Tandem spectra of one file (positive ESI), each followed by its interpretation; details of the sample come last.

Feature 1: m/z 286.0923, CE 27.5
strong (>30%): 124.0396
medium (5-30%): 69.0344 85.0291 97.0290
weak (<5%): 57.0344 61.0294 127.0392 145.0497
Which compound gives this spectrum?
Ion formula C12H16NO7+; adduct and structure open. Confidence 1.00.
Structure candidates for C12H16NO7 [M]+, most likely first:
  N-Glucosylnicotinate, O=C(O)c1ccc[n+](C2OC(CO)C(O)C(O)C2O)c1 (0.42)
  not listed (0.58)
Fragment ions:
  124.0396 = C6H6NO2+
  97.0290 = C5H5O2+
  85.0291 = C4H5O2+
  69.0344 = C4H5O+

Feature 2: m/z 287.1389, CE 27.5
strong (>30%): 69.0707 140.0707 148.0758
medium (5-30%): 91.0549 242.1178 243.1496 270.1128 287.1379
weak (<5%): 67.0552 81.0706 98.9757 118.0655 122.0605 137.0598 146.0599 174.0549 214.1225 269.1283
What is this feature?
Ion formula C16H19N2O3+; adduct and structure open. Confidence 0.99.
Fragment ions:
  287.1379 = C16H19N2O3+ (precursor)
  270.1128 = C16H16NO3+ (loss of NH3)
  243.1496 = C15H19N2O+ (loss of CO2)
  242.1178 = C15H16NO2+ (loss of CH3NO)
  214.1225 = C14H16NO+ (loss of C2H3NO2)
  148.0758 = C9H10NO+
  140.0707 = C7H10NO2+
  122.0605 = C7H8NO+
  118.0655 = C8H8N+
  91.0549 = C7H7+
  69.0707 = C5H9+

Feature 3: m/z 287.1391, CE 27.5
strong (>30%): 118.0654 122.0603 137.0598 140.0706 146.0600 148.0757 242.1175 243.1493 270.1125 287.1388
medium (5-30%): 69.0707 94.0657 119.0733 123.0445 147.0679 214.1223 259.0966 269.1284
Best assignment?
Ion formula C16H19N2O3+; adduct and structure open. Confidence 0.99.
Fragment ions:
  287.1388 = C16H19N2O3+ (precursor)
  270.1125 = C16H16NO3+ (loss of NH3)
  269.1284 = C16H17N2O2+ (loss of H2O)
  243.1493 = C15H19N2O+ (loss of CO2)
  242.1175 = C15H16NO2+ (loss of CH3NO)
  214.1223 = C14H16NO+ (loss of C2H3NO2)
  148.0757 = C9H10NO+
  147.0679 = C9H9NO+•
  146.0600 = C9H8NO+
  140.0706 = C7H10NO2+
  137.0598 = C8H9O2+
  123.0445 = C7H7O2+
  122.0603 = C7H8NO+
  119.0733 = C8H9N+•
  118.0654 = C8H8N+
  94.0657 = C6H8N+
  69.0707 = C5H9+

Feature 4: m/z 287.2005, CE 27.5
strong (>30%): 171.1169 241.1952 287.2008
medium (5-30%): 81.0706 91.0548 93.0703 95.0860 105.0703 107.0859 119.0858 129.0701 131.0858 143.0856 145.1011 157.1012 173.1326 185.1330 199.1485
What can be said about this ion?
Ion formula C19H27O2+; adduct and structure open. Confidence 1.00.
Fragment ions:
  287.2008 = C19H27O2+ (precursor)
  241.1952 = C18H25+ (loss of CH2O2)
  199.1485 = C15H19+ (loss of C4H8O2)
  185.1330 = C14H17+
  173.1326 = C13H17+
  171.1169 = C13H15+
  157.1012 = C12H13+
  145.1011 = C11H13+
  143.0856 = C11H11+
  131.0858 = C10H11+
  129.0701 = C10H9+
  119.0858 = C9H11+
  107.0859 = C8H11+
  105.0703 = C8H9+
  95.0860 = C7H11+
  93.0703 = C7H9+
  91.0548 = C7H7+
  81.0706 = C6H9+

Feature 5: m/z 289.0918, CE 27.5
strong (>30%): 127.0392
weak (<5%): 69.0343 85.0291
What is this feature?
Ion formula C12H17O8+; adduct and structure open. Confidence 1.00.
Fragment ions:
  127.0392 = C6H7O3+
  85.0291 = C4H5O2+

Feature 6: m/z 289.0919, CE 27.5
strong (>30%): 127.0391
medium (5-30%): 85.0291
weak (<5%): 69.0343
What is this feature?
Ion formula C12H17O8+; adduct and structure open. Confidence 1.00.
Fragment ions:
  127.0391 = C6H7O3+
  85.0291 = C4H5O2+

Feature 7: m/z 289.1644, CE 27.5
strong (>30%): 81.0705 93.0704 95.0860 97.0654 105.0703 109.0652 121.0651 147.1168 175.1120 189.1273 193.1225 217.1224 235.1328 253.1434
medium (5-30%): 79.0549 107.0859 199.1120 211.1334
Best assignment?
Ion C14H25O6+, likely [M+H]+ of C14H24O6; structure open. Confidence 0.98.
Structure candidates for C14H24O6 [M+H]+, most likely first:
  3,10-dihydroxy-4,9-dimethyldodec-6-enedioic acid, CC(CC=CCC(C)C(O)CC(=O)O)C(O)CC(=O)O (0.30)
  not listed (0.70)
Fragment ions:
  253.1434 = C14H21O4+ (loss of 2 H2O)
  235.1328 = C14H19O3+ (loss of 3 H2O)
  217.1224 = C14H17O2+ (loss of H8O4)
  211.1334 = C12H19O3+ (loss of C2H6O3)
  199.1120 = C14H15O+ (loss of H10O5)
  193.1225 = C12H17O2+ (loss of C2H8O4)
  189.1273 = C13H17O+
  175.1120 = C12H15O+
  147.1168 = C11H15+
  121.0651 = C8H9O+
  109.0652 = C7H9O+
  107.0859 = C8H11+
  105.0703 = C8H9+
  97.0654 = C6H9O+
  95.0860 = C7H11+
  93.0704 = C7H9+
  81.0705 = C6H9+
  79.0549 = C6H7+

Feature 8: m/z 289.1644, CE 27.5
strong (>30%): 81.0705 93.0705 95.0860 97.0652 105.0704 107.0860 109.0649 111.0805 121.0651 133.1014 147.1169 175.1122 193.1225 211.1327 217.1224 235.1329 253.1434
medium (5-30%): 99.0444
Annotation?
Ion C14H25O6+, likely [M+H]+ of C14H24O6; structure open. Confidence 0.97.
Structure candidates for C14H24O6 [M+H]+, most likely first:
  3,10-dihydroxy-4,9-dimethyldodec-6-enedioic acid, CC(CC=CCC(C)C(O)CC(=O)O)C(O)CC(=O)O (0.30)
  not listed (0.70)
Fragment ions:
  253.1434 = C14H21O4+ (loss of 2 H2O)
  235.1329 = C14H19O3+ (loss of 3 H2O)
  217.1224 = C14H17O2+ (loss of H8O4)
  211.1327 = C12H19O3+ (loss of C2H6O3)
  193.1225 = C12H17O2+ (loss of C2H8O4)
  175.1122 = C12H15O+
  147.1169 = C11H15+
  133.1014 = C10H13+
  121.0651 = C8H9O+
  111.0805 = C7H11O+
  109.0649 = C7H9O+
  107.0860 = C8H11+
  105.0704 = C8H9+
  99.0444 = C5H7O2+
  97.0652 = C6H9O+
  95.0860 = C7H11+
  93.0705 = C7H9+
  81.0705 = C6H9+

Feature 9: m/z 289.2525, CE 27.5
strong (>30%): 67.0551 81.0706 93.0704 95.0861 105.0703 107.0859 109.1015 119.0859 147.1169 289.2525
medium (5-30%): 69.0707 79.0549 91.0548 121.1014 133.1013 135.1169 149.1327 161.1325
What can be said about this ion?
Ion formula C20H33O+; adduct and structure open. Confidence 1.00.
Fragment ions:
  289.2525 = C20H33O+ (precursor)
  161.1325 = C12H17+
  149.1327 = C11H17+
  147.1169 = C11H15+
  135.1169 = C10H15+
  133.1013 = C10H13+
  121.1014 = C9H13+
  119.0859 = C9H11+
  109.1015 = C8H13+
  107.0859 = C8H11+
  105.0703 = C8H9+
  95.0861 = C7H11+
  93.0704 = C7H9+
  91.0548 = C7H7+
  81.0706 = C6H9+
  79.0549 = C6H7+
  69.0707 = C5H9+
  67.0551 = C5H7+

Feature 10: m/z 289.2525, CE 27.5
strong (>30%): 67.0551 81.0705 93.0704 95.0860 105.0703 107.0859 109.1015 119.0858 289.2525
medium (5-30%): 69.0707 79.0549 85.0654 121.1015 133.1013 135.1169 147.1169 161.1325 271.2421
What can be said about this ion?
Ion formula C20H33O+; adduct and structure open. Confidence 1.00.
Fragment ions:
  289.2525 = C20H33O+ (precursor)
  271.2421 = C20H31+ (loss of H2O)
  161.1325 = C12H17+
  147.1169 = C11H15+
  135.1169 = C10H15+
  133.1013 = C10H13+
  121.1015 = C9H13+
  119.0858 = C9H11+
  109.1015 = C8H13+
  107.0859 = C8H11+
  105.0703 = C8H9+
  95.0860 = C7H11+
  93.0704 = C7H9+
  85.0654 = C5H9O+
  81.0705 = C6H9+
  79.0549 = C6H7+
  69.0707 = C5H9+
  67.0551 = C5H7+

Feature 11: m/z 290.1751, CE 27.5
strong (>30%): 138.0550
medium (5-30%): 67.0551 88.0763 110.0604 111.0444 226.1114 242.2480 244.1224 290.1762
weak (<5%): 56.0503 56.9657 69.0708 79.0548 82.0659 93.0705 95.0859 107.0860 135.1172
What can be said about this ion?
Ion formula C17H24NO3+; adduct and structure open. Confidence 1.00.
Fragment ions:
  290.1762 = C17H24NO3+ (precursor)
  138.0550 = C7H8NO2+
  135.1172 = C10H15+
  111.0444 = C6H7O2+
  110.0604 = C6H8NO+
  88.0763 = C4H10NO+
  69.0708 = C5H9+
  67.0551 = C5H7+

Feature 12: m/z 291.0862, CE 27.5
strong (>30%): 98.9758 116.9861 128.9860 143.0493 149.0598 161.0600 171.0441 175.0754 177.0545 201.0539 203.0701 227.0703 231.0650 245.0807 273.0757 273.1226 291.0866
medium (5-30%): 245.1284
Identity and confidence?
Ion C15H15O6+, likely [M+H]+ of C15H14O6; structure open. Confidence 0.93.
Fragment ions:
  291.0866 = C15H15O6+ (precursor)
  273.0757 = C15H13O5+ (loss of H2O)
  245.0807 = C14H13O4+ (loss of CH2O2)
  231.0650 = C13H11O4+ (loss of C2H4O2)
  227.0703 = C14H11O3+ (loss of CH2O2 + H2O)
  203.0701 = C12H11O3+ (loss of C3H4O3)
  177.0545 = C10H9O3+
  175.0754 = C11H11O2+
  171.0441 = C11H7O2+
  161.0600 = C10H9O2+
  149.0598 = C9H9O2+
  143.0493 = C10H7O+

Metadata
Organism listed for the study: Ilex latifolia
Acquired on: Q Exactive
Title: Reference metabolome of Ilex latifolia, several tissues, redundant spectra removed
